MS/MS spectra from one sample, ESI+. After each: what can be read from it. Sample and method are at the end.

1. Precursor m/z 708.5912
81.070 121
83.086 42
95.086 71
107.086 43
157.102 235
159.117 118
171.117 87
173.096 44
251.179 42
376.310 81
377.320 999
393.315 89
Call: C46H78NO4+; most likely C46H74O4 as [M+NH4]+. No structure assigned. Class: Steroids and steroid derivatives. (p = 0.98). tR 21.4 min.
Possible structures for C46H74O4 [M+NH4]+ (probability): CCCCCC=CCC=CCCCCCCCC(=O)OC1CCC2(C)C3CCC4(C)C(C(C)C=CC(C)C(C)C)CCC4C34C=CC2(C1)OO4 0.24 | Erinarol C, CCC=CCC=CCC=CCCCCCCCC(=O)OC1C=C2C3CCC(C(C)C=CC(C)C(C)C)C3(C)CCC2C2(C)CCC(O)CC12O 0.04 | not listed 0.72
Assigned peaks: 393.315: C28H41O+ | 377.320: C28H41+ | 251.179: C19H23+ | 173.096: C12H13O+ | 171.117: C13H15+ | 159.117: C12H15+ | 157.102: C12H13+ | 107.086: C8H11+ | 95.086: C7H11+ | 83.086: C6H11+ | 81.070: C6H9+

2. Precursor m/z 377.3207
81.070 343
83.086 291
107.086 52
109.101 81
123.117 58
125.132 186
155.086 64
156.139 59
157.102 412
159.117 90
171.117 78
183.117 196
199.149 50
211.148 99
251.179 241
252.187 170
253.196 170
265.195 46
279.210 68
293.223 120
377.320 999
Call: The ion is C28H41+. Class: Steroids and steroid derivatives. (p = 0.94). tR 21.7 min.
Possible structures (probability): CC(C)C(C)C=CC(C)C1CCC2C3=CC=C4C=CCCC4(C)C3=CCC21C as [M+H]+ 0.10 | 1alpha-hydroxyvitamin D2, C=C1C(=CC=C2CCCC3(C)C2CCC3C(C)C=CC(C)C(C)C)CC(O)CC1O as [M+H-2H2O]+ 0.03 | not listed 0.87
Assigned peaks: 377.320: precursor | 279.210: C21H27+ (loss of C7H14) | 265.195: C20H25+ (loss of C8H16) | 253.196: C19H25+ (loss of C9H16) | 252.187: C19H24+• | 251.179: C19H23+ (loss of C9H18) | 211.148: C16H19+ (loss of C12H22) | 199.149: C15H19+ (loss of C13H22) | 183.117: C14H15+ (loss of C14H26) | 171.117: C13H15+ | 159.117: C12H15+ | 157.102: C12H13+ | 155.086: C12H11+ | 125.132: C9H17+ | 123.117: C9H15+ | 109.101: C8H13+ | 107.086: C8H11+ | 83.086: C6H11+ | 81.070: C6H9+

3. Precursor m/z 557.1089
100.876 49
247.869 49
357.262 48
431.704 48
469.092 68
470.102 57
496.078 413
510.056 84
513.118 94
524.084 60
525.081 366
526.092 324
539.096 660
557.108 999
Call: The ion is C30H21O11+. (p = 0.91). tR 21.7 min.
Assigned peaks: 557.108: precursor | 539.096: C30H19O10+ (loss of H2O) | 526.092: C29H18O10+• | 525.081: C29H17O10+ (loss of CH4O) | 513.118: C29H21O9+ (loss of CO2) | 496.078: C28H16O9+• | 469.092: C27H17O8+ (loss of C3H4O3)

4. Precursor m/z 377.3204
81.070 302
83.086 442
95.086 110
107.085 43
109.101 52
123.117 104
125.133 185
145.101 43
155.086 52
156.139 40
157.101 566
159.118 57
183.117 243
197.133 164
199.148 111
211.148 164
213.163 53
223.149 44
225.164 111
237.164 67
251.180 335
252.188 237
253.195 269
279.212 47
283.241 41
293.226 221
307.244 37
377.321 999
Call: The ion is C28H41+. Class: Steroids and steroid derivatives. (p = 0.94). tR 21.7 min.
Possible structures (probability): CC(C)C(C)C=CC(C)C1CCC2C3=CC=C4C=CCCC4(C)C3=CCC21C as [M+H]+ 0.10 | 1alpha-hydroxyvitamin D2, C=C1C(=CC=C2CCCC3(C)C2CCC3C(C)C=CC(C)C(C)C)CC(O)CC1O as [M+H-2H2O]+ 0.03 | not listed 0.87
Assigned peaks: 377.321: precursor | 307.244: C23H31+ (loss of C5H10) | 293.226: C22H29+ (loss of C6H12) | 283.241: C21H31+ (loss of C7H10) | 279.212: C21H27+ (loss of C7H14) | 253.195: C19H25+ (loss of C9H16) | 252.188: C19H24+• | 251.180: C19H23+ (loss of C9H18) | 237.164: C18H21+ (loss of C10H20) | 225.164: C17H21+ (loss of C11H20) | 223.149: C17H19+ (loss of C11H22) | 213.163: C16H21+ (loss of C12H20) | 211.148: C16H19+ (loss of C12H22) | 199.148: C15H19+ (loss of C13H22) | 197.133: C15H17+ (loss of C13H24) | 183.117: C14H15+ (loss of C14H26) | 159.118: C12H15+ | 157.101: C12H13+ | 155.086: C12H11+ | 145.101: C11H13+ | 125.133: C9H17+ | 123.117: C9H15+ | 109.101: C8H13+ | 107.085: C8H11+ | 95.086: C7H11+ | 83.086: C6H11+ | 81.070: C6H9+

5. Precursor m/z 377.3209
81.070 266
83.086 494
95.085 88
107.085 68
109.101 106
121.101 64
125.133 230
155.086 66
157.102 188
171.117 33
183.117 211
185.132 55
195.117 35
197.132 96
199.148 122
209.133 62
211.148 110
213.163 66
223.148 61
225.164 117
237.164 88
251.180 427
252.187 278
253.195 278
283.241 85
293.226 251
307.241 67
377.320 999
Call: The ion is C28H41+. Class: Steroids and steroid derivatives. (p = 0.94). tR 21.8 min.
Possible structures (probability): CC(C)C(C)C=CC(C)C1CCC2C3=CC=C4C=CCCC4(C)C3=CCC21C as [M+H]+ 0.10 | 1alpha-hydroxyvitamin D2, C=C1C(=CC=C2CCCC3(C)C2CCC3C(C)C=CC(C)C(C)C)CC(O)CC1O as [M+H-2H2O]+ 0.03 | not listed 0.87
Assigned peaks: 377.320: precursor | 307.241: C23H31+ (loss of C5H10) | 293.226: C22H29+ (loss of C6H12) | 283.241: C21H31+ (loss of C7H10) | 253.195: C19H25+ (loss of C9H16) | 252.187: C19H24+• | 251.180: C19H23+ (loss of C9H18) | 237.164: C18H21+ (loss of C10H20) | 225.164: C17H21+ (loss of C11H20) | 223.148: C17H19+ (loss of C11H22) | 213.163: C16H21+ (loss of C12H20) | 211.148: C16H19+ (loss of C12H22) | 209.133: C16H17+ (loss of C12H24) | 199.148: C15H19+ (loss of C13H22) | 197.132: C15H17+ (loss of C13H24) | 195.117: C15H15+ (loss of C13H26) | 185.132: C14H17+ (loss of C14H24) | 183.117: C14H15+ (loss of C14H26) | 171.117: C13H15+ | 157.102: C12H13+ | 155.086: C12H11+ | 125.133: C9H17+ | 121.101: C9H13+ | 109.101: C8H13+ | 107.085: C8H11+ | 95.085: C7H11+ | 83.086: C6H11+ | 81.070: C6H9+

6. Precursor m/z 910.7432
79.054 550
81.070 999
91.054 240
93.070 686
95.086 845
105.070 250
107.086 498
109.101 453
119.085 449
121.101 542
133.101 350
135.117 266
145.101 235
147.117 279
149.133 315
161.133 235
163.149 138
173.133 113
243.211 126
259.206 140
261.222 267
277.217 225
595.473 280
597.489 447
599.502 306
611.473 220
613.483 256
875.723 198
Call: The ion is C57H100NO7+. (p = 0.91). tR 21.8 min.
Assigned peaks: 613.483: C39H65O5+ | 611.473: C35H65NO7+• | 599.502: C39H67O4+ | 597.489: C39H65O4+ | 595.473: C39H63O4+ | 277.217: C18H29O2+ | 261.222: C18H29O+ | 259.206: C18H27O+ | 243.211: C18H27+ | 173.133: C13H17+ | 163.149: C12H19+ | 161.133: C12H17+ | 149.133: C11H17+ | 147.117: C11H15+ | 145.101: C11H13+ | 135.117: C10H15+ | 133.101: C10H13+ | 121.101: C9H13+ | 119.085: C9H11+ | 109.101: C8H13+ | 107.086: C8H11+ | 105.070: C8H9+ | 95.086: C7H11+ | 93.070: C7H9+ | 91.054: C7H7+ | 81.070: C6H9+ | 79.054: C6H7+

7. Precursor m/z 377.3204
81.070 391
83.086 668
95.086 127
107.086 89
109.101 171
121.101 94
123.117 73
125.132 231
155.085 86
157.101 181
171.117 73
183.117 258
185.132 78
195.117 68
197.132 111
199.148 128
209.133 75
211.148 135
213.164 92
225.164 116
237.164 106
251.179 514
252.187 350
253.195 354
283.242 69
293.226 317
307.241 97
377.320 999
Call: The ion is C28H41+. Class: Steroids and steroid derivatives. (p = 0.94). tR 21.9 min.
Possible structures (probability): CC(C)C(C)C=CC(C)C1CCC2C3=CC=C4C=CCCC4(C)C3=CCC21C as [M+H]+ 0.10 | 1alpha-hydroxyvitamin D2, C=C1C(=CC=C2CCCC3(C)C2CCC3C(C)C=CC(C)C(C)C)CC(O)CC1O as [M+H-2H2O]+ 0.03 | not listed 0.87
Assigned peaks: 377.320: precursor | 307.241: C23H31+ (loss of C5H10) | 293.226: C22H29+ (loss of C6H12) | 283.242: C21H31+ (loss of C7H10) | 253.195: C19H25+ (loss of C9H16) | 252.187: C19H24+• | 251.179: C19H23+ (loss of C9H18) | 237.164: C18H21+ (loss of C10H20) | 225.164: C17H21+ (loss of C11H20) | 213.164: C16H21+ (loss of C12H20) | 211.148: C16H19+ (loss of C12H22) | 209.133: C16H17+ (loss of C12H24) | 199.148: C15H19+ (loss of C13H22) | 197.132: C15H17+ (loss of C13H24) | 195.117: C15H15+ (loss of C13H26) | 185.132: C14H17+ (loss of C14H24) | 183.117: C14H15+ (loss of C14H26) | 171.117: C13H15+ | 157.101: C12H13+ | 155.085: C12H11+ | 125.132: C9H17+ | 123.117: C9H15+ | 121.101: C9H13+ | 109.101: C8H13+ | 107.086: C8H11+ | 95.086: C7H11+ | 83.086: C6H11+ | 81.070: C6H9+

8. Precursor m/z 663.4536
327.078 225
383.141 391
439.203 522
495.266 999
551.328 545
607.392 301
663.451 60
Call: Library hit: Tris(2,4-di-tert-butylphenyl)phosphate; C42H63O4P; [M+H]+; CC(C)(C)c1ccc(OP(=O)(Oc2ccc(C(C)(C)C)cc2C(C)(C)C)Oc2ccc(C(C)(C)C)cc2C(C)(C)C)c(C(C)(C)C)c1. Class: Organic acids and derivatives > Organic phosphoric acids and derivatives. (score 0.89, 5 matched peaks). tR 21.9 min.
Assigned peaks: 663.451: precursor | 607.392: C38H56O4P+ (loss of C4H8) | 551.328: C34H48O4P+ (loss of C8H16) | 495.266: C30H40O4P+ (loss of C12H24) | 439.203: C26H32O4P+ | 383.141: C22H24O4P+

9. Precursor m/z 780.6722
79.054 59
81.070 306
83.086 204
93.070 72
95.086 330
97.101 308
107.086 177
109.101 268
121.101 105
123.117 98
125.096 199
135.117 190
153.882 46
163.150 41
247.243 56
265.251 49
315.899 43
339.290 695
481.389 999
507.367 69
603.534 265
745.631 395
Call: C47H90NO7+; most likely C47H86O7 as [M+NH4]+. No structure assigned. Class: Glycerolipids. (p = 0.98). tR 22.0 min.
Assigned peaks: 745.631: C47H85O6+ (loss of H2O + NH3) | 603.534: C39H71O4+ (loss of C8H19NO3) | 481.389: C29H53O5+ | 339.290: C21H39O3+ | 247.243: C18H31+ | 135.117: C10H15+ | 125.096: C8H13O+ | 123.117: C9H15+ | 121.101: C9H13+ | 109.101: C8H13+ | 107.086: C8H11+ | 97.101: C7H13+ | 95.086: C7H11+ | 93.070: C7H9+ | 83.086: C6H11+ | 81.070: C6H9+ | 79.054: C6H7+

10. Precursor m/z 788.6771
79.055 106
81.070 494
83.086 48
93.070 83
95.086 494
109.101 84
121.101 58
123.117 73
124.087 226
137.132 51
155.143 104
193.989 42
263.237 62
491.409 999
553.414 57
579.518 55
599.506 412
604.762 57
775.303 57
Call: [M+NH4]+ of TG 46:4, C49H86O6 (rule-based lipid annotation). Only the total of carbons and double bonds is known. tR 22.0 min.
Assigned peaks: 599.506: C39H67O4+ (loss of C10H23NO2) | 491.409: C31H55O4+ | 263.237: C18H31O+ | 155.143: C10H19O+ | 137.132: C10H17+ | 123.117: C9H15+ | 121.101: C9H13+ | 109.101: C8H13+ | 95.086: C7H11+ | 93.070: C7H9+ | 83.086: C6H11+ | 81.070: C6H9+ | 79.055: C6H7+

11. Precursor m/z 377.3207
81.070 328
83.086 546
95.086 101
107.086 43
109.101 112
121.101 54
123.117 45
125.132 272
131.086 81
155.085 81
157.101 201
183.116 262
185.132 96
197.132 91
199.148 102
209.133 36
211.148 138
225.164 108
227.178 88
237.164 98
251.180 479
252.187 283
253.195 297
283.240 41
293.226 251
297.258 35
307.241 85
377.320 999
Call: The ion is C28H41+. Class: Steroids and steroid derivatives. (p = 0.94). tR 22.0 min.
Possible structures (probability): CC(C)C(C)C=CC(C)C1CCC2C3=CC=C4C=CCCC4(C)C3=CCC21C as [M+H]+ 0.10 | 1alpha-hydroxyvitamin D2, C=C1C(=CC=C2CCCC3(C)C2CCC3C(C)C=CC(C)C(C)C)CC(O)CC1O as [M+H-2H2O]+ 0.03 | not listed 0.87
Assigned peaks: 377.320: precursor | 307.241: C23H31+ (loss of C5H10) | 297.258: C22H33+ (loss of C6H8) | 293.226: C22H29+ (loss of C6H12) | 253.195: C19H25+ (loss of C9H16) | 252.187: C19H24+• | 251.180: C19H23+ (loss of C9H18) | 237.164: C18H21+ (loss of C10H20) | 225.164: C17H21+ (loss of C11H20) | 211.148: C16H19+ (loss of C12H22) | 209.133: C16H17+ (loss of C12H24) | 199.148: C15H19+ (loss of C13H22) | 197.132: C15H17+ (loss of C13H24) | 185.132: C14H17+ (loss of C14H24) | 183.116: C14H15+ (loss of C14H26) | 157.101: C12H13+ | 155.085: C12H11+ | 131.086: C10H11+ | 125.132: C9H17+ | 123.117: C9H15+ | 121.101: C9H13+ | 109.101: C8H13+ | 107.086: C8H11+ | 95.086: C7H11+ | 83.086: C6H11+ | 81.070: C6H9+

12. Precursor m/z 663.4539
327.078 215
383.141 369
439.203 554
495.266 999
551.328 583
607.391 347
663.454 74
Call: Tris(2,4-di-tert-butylphenyl)phosphate, C42H63O4P, [M+H]+, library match (level 2). SMILES CC(C)(C)c1ccc(OP(=O)(Oc2ccc(C(C)(C)C)cc2C(C)(C)C)Oc2ccc(C(C)(C)C)cc2C(C)(C)C)c(C(C)(C)C)c1 No standard was run, so an isomer is possible. (Organic phosphoric acids and derivatives). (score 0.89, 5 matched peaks). tR 22.0 min.
Assigned peaks: 663.454: precursor | 607.391: C38H56O4P+ (loss of C4H8) | 551.328: C34H48O4P+ (loss of C8H16) | 495.266: C30H40O4P+ (loss of C12H24) | 439.203: C26H32O4P+ | 383.141: C22H24O4P+

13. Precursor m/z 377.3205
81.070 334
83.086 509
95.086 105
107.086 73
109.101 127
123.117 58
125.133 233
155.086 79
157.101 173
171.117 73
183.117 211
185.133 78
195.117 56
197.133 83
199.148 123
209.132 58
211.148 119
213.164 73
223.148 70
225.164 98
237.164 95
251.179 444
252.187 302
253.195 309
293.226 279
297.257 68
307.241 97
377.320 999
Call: The ion is C28H41+. Class: Steroids and steroid derivatives. Possibly formed in the source. (p = 0.94). tR 22.1 min.
Assigned peaks: 377.320: precursor | 307.241: C23H31+ (loss of C5H10) | 297.257: C22H33+ (loss of C6H8) | 293.226: C22H29+ (loss of C6H12) | 253.195: C19H25+ (loss of C9H16) | 252.187: C19H24+• | 251.179: C19H23+ (loss of C9H18) | 237.164: C18H21+ (loss of C10H20) | 225.164: C17H21+ (loss of C11H20) | 223.148: C17H19+ (loss of C11H22) | 213.164: C16H21+ (loss of C12H20) | 211.148: C16H19+ (loss of C12H22) | 209.132: C16H17+ (loss of C12H24) | 199.148: C15H19+ (loss of C13H22) | 197.133: C15H17+ (loss of C13H24) | 195.117: C15H15+ (loss of C13H26) | 185.133: C14H17+ (loss of C14H24) | 183.117: C14H15+ (loss of C14H26) | 171.117: C13H15+ | 157.101: C12H13+ | 155.086: C12H11+ | 125.133: C9H17+ | 123.117: C9H15+ | 109.101: C8H13+ | 107.086: C8H11+ | 95.086: C7H11+ | 83.086: C6H11+ | 81.070: C6H9+

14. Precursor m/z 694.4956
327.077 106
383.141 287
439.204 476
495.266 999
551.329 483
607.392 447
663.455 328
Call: No annotation. tR 22.1 min.

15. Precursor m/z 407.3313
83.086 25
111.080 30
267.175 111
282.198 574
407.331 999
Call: Level 4: C29H43O+. tR 22.2 min.
Assigned peaks: 407.331: precursor | 282.198: C20H26O+• | 267.175: C19H23O+ (loss of C10H20) | 111.080: C7H11O+ | 83.086: C6H11+

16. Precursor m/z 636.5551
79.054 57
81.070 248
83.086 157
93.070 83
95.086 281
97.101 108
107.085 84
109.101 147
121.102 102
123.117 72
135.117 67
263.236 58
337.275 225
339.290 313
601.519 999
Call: Head-group and chain ions give diacylglycerol: DG 18:1_18:2, C39H70O5, [M+NH4]+. tR 22.2 min.
Assigned peaks: 601.519: C39H69O4+ (loss of H2O + NH3) | 339.290: C21H39O3+ | 337.275: C21H37O3+ | 263.236: C18H31O+ | 135.117: C10H15+ | 123.117: C9H15+ | 121.102: C9H13+ | 109.101: C8H13+ | 107.085: C8H11+ | 97.101: C7H13+ | 95.086: C7H11+ | 93.070: C7H9+ | 83.086: C6H11+ | 81.070: C6H9+ | 79.054: C6H7+

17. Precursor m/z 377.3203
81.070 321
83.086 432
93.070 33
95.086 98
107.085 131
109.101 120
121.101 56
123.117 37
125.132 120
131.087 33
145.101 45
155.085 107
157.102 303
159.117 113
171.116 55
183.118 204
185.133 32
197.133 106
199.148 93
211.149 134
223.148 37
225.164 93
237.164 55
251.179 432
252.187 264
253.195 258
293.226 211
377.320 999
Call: The ion is C28H41+. Class: Steroids and steroid derivatives. Possibly formed in the source. (p = 0.94). tR 22.2 min.
Assigned peaks: 377.320: precursor | 293.226: C22H29+ (loss of C6H12) | 253.195: C19H25+ (loss of C9H16) | 252.187: C19H24+• | 251.179: C19H23+ (loss of C9H18) | 237.164: C18H21+ (loss of C10H20) | 225.164: C17H21+ (loss of C11H20) | 223.148: C17H19+ (loss of C11H22) | 211.149: C16H19+ (loss of C12H22) | 199.148: C15H19+ (loss of C13H22) | 197.133: C15H17+ (loss of C13H24) | 185.133: C14H17+ (loss of C14H24) | 183.118: C14H15+ (loss of C14H26) | 171.116: C13H15+ | 159.117: C12H15+ | 157.102: C12H13+ | 155.085: C12H11+ | 145.101: C11H13+ | 125.132: C9H17+ | 123.117: C9H15+ | 121.101: C9H13+ | 109.101: C8H13+ | 107.085: C8H11+ | 95.086: C7H11+ | 93.070: C7H9+ | 83.086: C6H11+ | 81.070: C6H9+

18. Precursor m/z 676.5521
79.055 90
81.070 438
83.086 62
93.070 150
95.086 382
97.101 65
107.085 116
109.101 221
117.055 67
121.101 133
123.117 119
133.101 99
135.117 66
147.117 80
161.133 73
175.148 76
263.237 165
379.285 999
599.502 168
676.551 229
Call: Best ion formula, uncertain: C41H74NO6+. tR 22.2 min.
Assigned peaks: 676.551: precursor | 599.502: C39H67O4+ (loss of C2H7NO2) | 379.285: C23H39O4+ | 263.237: C18H31O+ | 175.148: C13H19+ | 161.133: C12H17+ | 147.117: C11H15+ | 135.117: C10H15+ | 133.101: C10H13+ | 123.117: C9H15+ | 121.101: C9H13+ | 117.055: C5H9O3+ | 109.101: C8H13+ | 107.085: C8H11+ | 97.101: C7H13+ | 95.086: C7H11+ | 93.070: C7H9+ | 83.086: C6H11+ | 81.070: C6H9+ | 79.055: C6H7+

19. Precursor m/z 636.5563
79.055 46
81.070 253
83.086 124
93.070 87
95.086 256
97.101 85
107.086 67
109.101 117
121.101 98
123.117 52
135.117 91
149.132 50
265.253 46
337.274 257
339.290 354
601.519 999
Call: DG 18:1_18:2, C39H70O5, [M+NH4]+; diacylglycerol by its class-specific fragments. Double-bond positions are not determined. tR 22.3 min.
Assigned peaks: 601.519: C39H69O4+ (loss of H2O + NH3) | 339.290: C21H39O3+ | 337.274: C21H37O3+ | 265.253: C18H33O+ | 149.132: C11H17+ | 135.117: C10H15+ | 123.117: C9H15+ | 121.101: C9H13+ | 109.101: C8H13+ | 107.086: C8H11+ | 97.101: C7H13+ | 95.086: C7H11+ | 93.070: C7H9+ | 83.086: C6H11+ | 81.070: C6H9+ | 79.055: C6H7+

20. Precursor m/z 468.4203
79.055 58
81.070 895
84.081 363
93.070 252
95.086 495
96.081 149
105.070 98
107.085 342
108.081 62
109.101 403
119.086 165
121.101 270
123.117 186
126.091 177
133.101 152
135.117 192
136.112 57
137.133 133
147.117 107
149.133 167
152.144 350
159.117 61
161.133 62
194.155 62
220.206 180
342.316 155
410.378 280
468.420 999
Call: C32H54NO+; most likely C32H53NO as [M+H]+. No structure assigned. Class: Prenol lipids. (p = 0.86). tR 22.3 min.
Assigned peaks: 468.420: precursor | 410.378: C29H48N+ (loss of C3H6O) | 342.316: C24H40N+ (loss of C8H14O) | 220.206: C15H26N+ | 194.155: C12H20NO+ | 161.133: C12H17+ | 159.117: C12H15+ | 152.144: C10H18N+ | 149.133: C11H17+ | 147.117: C11H15+ | 137.133: C10H17+ | 136.112: C9H14N+ | 135.117: C10H15+ | 133.101: C10H13+ | 126.091: C7H12NO+ | 123.117: C9H15+ | 121.101: C9H13+ | 119.086: C9H11+ | 109.101: C8H13+ | 108.081: C7H10N+ | 107.085: C8H11+ | 105.070: C8H9+ | 96.081: C6H10N+ | 95.086: C7H11+ | 93.070: C7H9+ | 84.081: C5H10N+ | 81.070: C6H9+ | 79.055: C6H7+

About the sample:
Species: Fusarium culmorum
Acquired on: Q-Exactive
Preparation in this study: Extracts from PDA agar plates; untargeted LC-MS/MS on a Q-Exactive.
Medium: PDA agar
Treatment: monoculture
Dataset: Fusarium - Serratia Interaction
